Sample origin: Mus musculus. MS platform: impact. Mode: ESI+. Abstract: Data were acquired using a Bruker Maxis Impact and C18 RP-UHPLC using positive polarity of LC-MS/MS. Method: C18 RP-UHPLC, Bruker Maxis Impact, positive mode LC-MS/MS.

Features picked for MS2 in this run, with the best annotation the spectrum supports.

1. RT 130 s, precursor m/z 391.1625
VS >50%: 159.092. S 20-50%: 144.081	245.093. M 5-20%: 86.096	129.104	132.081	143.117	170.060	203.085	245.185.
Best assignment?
Likely formula C18H22N4O6 ([M+H]+, ion C18H23N4O6+).
Candidates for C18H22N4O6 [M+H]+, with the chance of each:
  NC(Cc1c[nH]c2ccccc12)C(=O)NC(CCC(=O)O)C(=O)NCC(=O)O: 0.30
  NC(CCC(=O)NC(Cc1c[nH]c2ccccc12)C(=O)NCC(=O)O)C(=O)O (in silico): 0.05
  NC(CCC(=O)O)C(=O)NC(Cc1c[nH]c2ccccc12)C(=O)NCC(=O)O: 0.03
  other: 0.62
Peak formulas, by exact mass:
  86.096: C5H12N+
  132.081: C9H10N+
  144.081: C10H10N+
  159.092: C10H11N2+
  170.060: C11H8NO+
  203.085: C16H11+
  245.093: C13H13N2O3+

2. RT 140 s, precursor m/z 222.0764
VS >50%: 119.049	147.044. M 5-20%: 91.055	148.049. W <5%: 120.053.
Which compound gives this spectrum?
Ion formula C11H12NO4+; adduct and structure open.
Peak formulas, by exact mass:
  91.055: C7H7+
  119.049: C8H7O+
  147.044: C9H7O2+

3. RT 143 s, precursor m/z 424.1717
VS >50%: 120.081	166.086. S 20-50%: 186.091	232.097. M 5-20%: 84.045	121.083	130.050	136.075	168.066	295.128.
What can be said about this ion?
Likely formula C19H25N3O8 ([M+H]+, ion C19H26N3O8+).
Candidates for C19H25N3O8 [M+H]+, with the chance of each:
  NC(CCC(=O)NC(CCC(=O)NC(Cc1ccccc1)C(=O)O)C(=O)O)C(=O)O (in silico): 0.17
  NC(CCC(=O)NC(CCC(=O)O)C(=O)NC(Cc1ccccc1)C(=O)O)C(=O)O (in silico): 0.03
  other: 0.80
Peak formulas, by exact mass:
  84.045: C4H6NO+
  130.050: C5H8NO3+
  136.075: C8H10NO+
  166.086: C9H12NO2+
  168.066: C8H10NO3+
  232.097: C13H14NO3+
  295.128: C14H19N2O5+

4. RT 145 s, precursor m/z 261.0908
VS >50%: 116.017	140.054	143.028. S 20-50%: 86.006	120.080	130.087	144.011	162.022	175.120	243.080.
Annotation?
Likely formula C10H16N2O4S ([M+H]+, ion C10H17N2O4S+).
Peak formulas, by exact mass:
  86.006: C3H4NS+
  116.017: C4H6NOS+
  130.087: C6H12NO2+
  140.054: C7H10NS+
  143.028: C5H7N2OS+
  144.011: C5H6NO2S+
  162.022: C5H8NO3S+
  243.080: C10H15N2O3S+

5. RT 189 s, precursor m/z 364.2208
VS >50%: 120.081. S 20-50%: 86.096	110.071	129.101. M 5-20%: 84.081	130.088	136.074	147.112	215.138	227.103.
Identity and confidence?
Likely formula C17H31N3O4 ([M+Na]+, ion C17H31N3NaO4+). Another ion of the same compound would help confirm this.
Peak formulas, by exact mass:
  84.081: C5H10N+
  86.096: C5H12N+
  110.071: C5H8N3+
  130.088: C6H12NO2+
  136.074: C6H11NNaO+
  215.138: C8H20N2NaO3+
  227.103: C10H15N2O4+

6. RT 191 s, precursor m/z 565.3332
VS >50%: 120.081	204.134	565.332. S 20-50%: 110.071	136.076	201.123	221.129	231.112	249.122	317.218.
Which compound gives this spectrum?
Likely formula C27H44N6O7 ([M+H]+, ion C27H45N6O7+).
Candidates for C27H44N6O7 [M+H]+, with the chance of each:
  CC(C)CC(NC(=O)C(NC(=O)C(N)Cc1ccccc1)C(C)O)C(=O)NCC(=O)NC(CCCCN)C(=O)O (in silico): 0.13
  CCC(C)C(NC(=O)C(NC(=O)C(N)Cc1ccccc1)C(C)O)C(=O)NCC(=O)NC(CCCCN)C(=O)O (in silico): 0.06
  other: 0.81
Peak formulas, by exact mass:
  110.071: C5H8N3+
  136.076: C8H10NO+
  201.123: C9H17N2O3+
  204.134: C8H18N3O3+
  221.129: C12H17N2O2+
  317.218: C14H29N4O4+
  565.332: C27H45N6O7+ (precursor)

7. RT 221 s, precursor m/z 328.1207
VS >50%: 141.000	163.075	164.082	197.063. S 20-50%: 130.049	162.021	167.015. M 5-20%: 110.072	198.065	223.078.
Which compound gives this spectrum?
Ion formula C15H22NO5S+; adduct and structure open.
Peak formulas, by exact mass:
  141.000: C6H5O2S+
  163.075: C10H11O2+
  167.015: C8H7O2S+
  197.063: C10H13O2S+
  223.078: C12H15O2S+

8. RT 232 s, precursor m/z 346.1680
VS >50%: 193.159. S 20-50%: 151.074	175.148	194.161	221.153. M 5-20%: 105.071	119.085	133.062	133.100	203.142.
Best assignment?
Ion formula C16H28NO5S+; adduct and structure open.
Peak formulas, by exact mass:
  105.071: C8H9+
  119.085: C9H11+
  175.148: C13H19+
  193.159: C13H21O+
  221.153: C14H21O2+

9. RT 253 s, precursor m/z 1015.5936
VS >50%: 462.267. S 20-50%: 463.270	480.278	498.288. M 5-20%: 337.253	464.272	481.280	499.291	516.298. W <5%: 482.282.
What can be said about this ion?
No annotation.

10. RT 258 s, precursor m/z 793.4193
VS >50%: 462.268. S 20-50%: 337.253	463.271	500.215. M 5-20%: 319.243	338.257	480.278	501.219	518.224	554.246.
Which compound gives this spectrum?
No confident match or formula.

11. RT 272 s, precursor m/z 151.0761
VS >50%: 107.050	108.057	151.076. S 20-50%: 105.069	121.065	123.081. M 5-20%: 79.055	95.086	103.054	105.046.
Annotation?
Ion formula C9H11O2+; adduct and structure open.
Peak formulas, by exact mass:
  79.055: C6H7+
  95.086: C7H11+
  103.054: C8H7+
  105.069: C8H9+
  107.050: C7H7O+
  108.057: C7H8O+•
  121.065: C8H9O+
  123.081: C8H11O+
  151.076: C9H11O2+ (precursor)

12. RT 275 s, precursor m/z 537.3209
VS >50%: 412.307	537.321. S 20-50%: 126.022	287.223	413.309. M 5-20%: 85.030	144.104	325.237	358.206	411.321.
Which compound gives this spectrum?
Likely formula C25H48N2O8S ([M+H]+, ion C25H49N2O8S+). Class: Fatty Acyls.
Candidates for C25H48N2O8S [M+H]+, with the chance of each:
  C[N+](C)(C)CC(CC(=O)[O-])OC(=O)CCCCCCCCCCCCCCC(=O)NCCS(=O)(=O)O (in silico): 0.22
  other: 0.78
Peak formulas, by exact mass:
  85.030: C4H5O2+
  126.022: C2H8NO3S+
  287.223: C16H31O4+
  325.237: C19H33O4+
  358.206: C18H32NO4S+
  411.321: C23H43N2O4+
  412.307: C23H42NO5+
  537.321: C25H49N2O8S+ (precursor)

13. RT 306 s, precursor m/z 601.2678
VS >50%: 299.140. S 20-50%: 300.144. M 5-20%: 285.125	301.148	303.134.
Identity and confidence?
Ion formula C33H37N4O7+; adduct and structure open.
Peak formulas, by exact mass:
  285.125: C16H17N2O3+
  299.140: C17H19N2O3+
  303.134: C16H19N2O4+

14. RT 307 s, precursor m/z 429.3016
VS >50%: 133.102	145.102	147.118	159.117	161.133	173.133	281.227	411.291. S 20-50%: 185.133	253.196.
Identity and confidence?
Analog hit: Anhydroscymnol | CC(CCC1OCC1CO)C1CCC2C3C(O)CC4CC(O)CCC4(C)C3CC(O)C12C | [M+H-2H2O]+ | delta +13.9793 | +O -H2. Ion formula C27H41O4+. Likely change: CH2 oxidized to a carbonyl. Treat the relationship as a lead only.
Peak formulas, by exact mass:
  133.102: C10H13+
  145.102: C11H13+
  147.118: C11H15+
  159.117: C12H15+
  161.133: C12H17+
  173.133: C13H17+
  185.133: C14H17+
  253.196: C19H25+
  281.227: C21H29+
  411.291: C27H39O3+

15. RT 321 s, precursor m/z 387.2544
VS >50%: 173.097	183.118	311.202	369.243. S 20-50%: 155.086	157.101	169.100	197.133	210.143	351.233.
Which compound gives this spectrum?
Ion formula C24H35O4+; adduct and structure open.
Candidates, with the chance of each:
  12alpha-hydroxy-3-oxochola-4,6-dien-24-oate, CC(CCC(=O)O)C1CCC2C3C=CC4=CC(=O)CCC4(C)C3CC(O)C12C as [M+H]+: 0.30
  7alpha,12alpha-dihydroxy-3-oxochol-4-en-24-oate, CC(CCC(=O)O)C1CCC2C3C(O)CC4=CC(=O)CCC4(C)C3CC(O)C12C as [M+H-H2O]+: 0.05
  other: 0.65
Peak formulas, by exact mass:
  155.086: C12H11+
  157.101: C12H13+
  173.097: C12H13O+
  183.118: C14H15+
  197.133: C15H17+
  311.202: C21H27O2+
  351.233: C24H31O2+
  369.243: C24H33O3+

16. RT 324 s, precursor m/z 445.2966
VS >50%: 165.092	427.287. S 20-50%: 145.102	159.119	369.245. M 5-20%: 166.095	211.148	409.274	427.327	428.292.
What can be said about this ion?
Ion formula C27H41O5+; adduct and structure open.
Peak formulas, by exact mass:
  145.102: C11H13+
  165.092: C10H13O2+
  211.148: C16H19+
  369.245: C24H33O3+
  409.274: C27H37O3+
  427.287: C27H39O4+

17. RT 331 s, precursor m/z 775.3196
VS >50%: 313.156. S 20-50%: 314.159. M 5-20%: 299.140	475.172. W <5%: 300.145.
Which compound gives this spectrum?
Likely formula C40H46N4O12 ([M+H]+, ion C40H47N4O12+).
Peak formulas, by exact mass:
  299.140: C17H19N2O3+
  313.156: C18H21N2O3+
  475.172: C23H27N2O9+

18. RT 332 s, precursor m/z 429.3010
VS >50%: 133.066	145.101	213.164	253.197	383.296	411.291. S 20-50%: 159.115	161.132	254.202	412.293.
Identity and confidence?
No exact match. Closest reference: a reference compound, COC(=O)C(C)=CCCC(C)C1CCC2C3C(O)CC4CC(O)CCC4(C)C3CC(O)C12C ([M+H-2H2O]+ 427.3207), shifted by +1.9793 (+O -CH2). Ion formula C27H41O4+. Treat the relationship as a lead only.
Peak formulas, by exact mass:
  133.066: C9H9O+
  145.101: C11H13+
  161.132: C12H17+
  213.164: C16H21+
  253.197: C19H25+
  411.291: C27H39O3+

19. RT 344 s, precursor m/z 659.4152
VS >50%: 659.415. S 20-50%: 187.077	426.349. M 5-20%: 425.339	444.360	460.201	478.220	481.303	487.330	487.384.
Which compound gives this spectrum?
No annotation.

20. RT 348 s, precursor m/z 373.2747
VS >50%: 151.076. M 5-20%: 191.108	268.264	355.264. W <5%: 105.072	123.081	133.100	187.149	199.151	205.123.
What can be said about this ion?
Tentative composition C24H37O3+.
Peak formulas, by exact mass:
  123.081: C8H11O+
  151.076: C9H11O2+
  191.108: C12H15O2+
  205.123: C13H17O2+
  355.264: C24H35O2+

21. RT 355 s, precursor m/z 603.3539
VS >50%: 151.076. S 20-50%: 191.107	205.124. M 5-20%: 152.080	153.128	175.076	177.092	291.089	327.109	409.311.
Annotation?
Ion formula C34H51O9+; adduct and structure open.
Peak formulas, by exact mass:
  151.076: C9H11O2+
  153.128: C10H17O+
  175.076: C11H11O2+
  177.092: C11H13O2+
  191.107: C12H15O2+
  205.124: C13H17O2+
  327.109: C15H19O8+
  409.311: C28H41O2+

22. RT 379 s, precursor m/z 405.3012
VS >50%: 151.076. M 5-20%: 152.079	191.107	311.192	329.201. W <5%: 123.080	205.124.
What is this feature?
Likely formula C25H40O4 ([M+H]+, ion C25H41O4+).
Candidates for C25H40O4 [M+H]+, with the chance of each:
  11'-Carboxy-gamma-chromanol, Cc1c(O)cc2c(c1C)OC(C)(CCCC(C)CCCC(C)CCC(=O)O)CC2: 0.54
  other: 0.46
Peak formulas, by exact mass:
  123.080: C8H11O+
  151.076: C9H11O2+
  191.107: C12H15O2+
  205.124: C13H17O2+
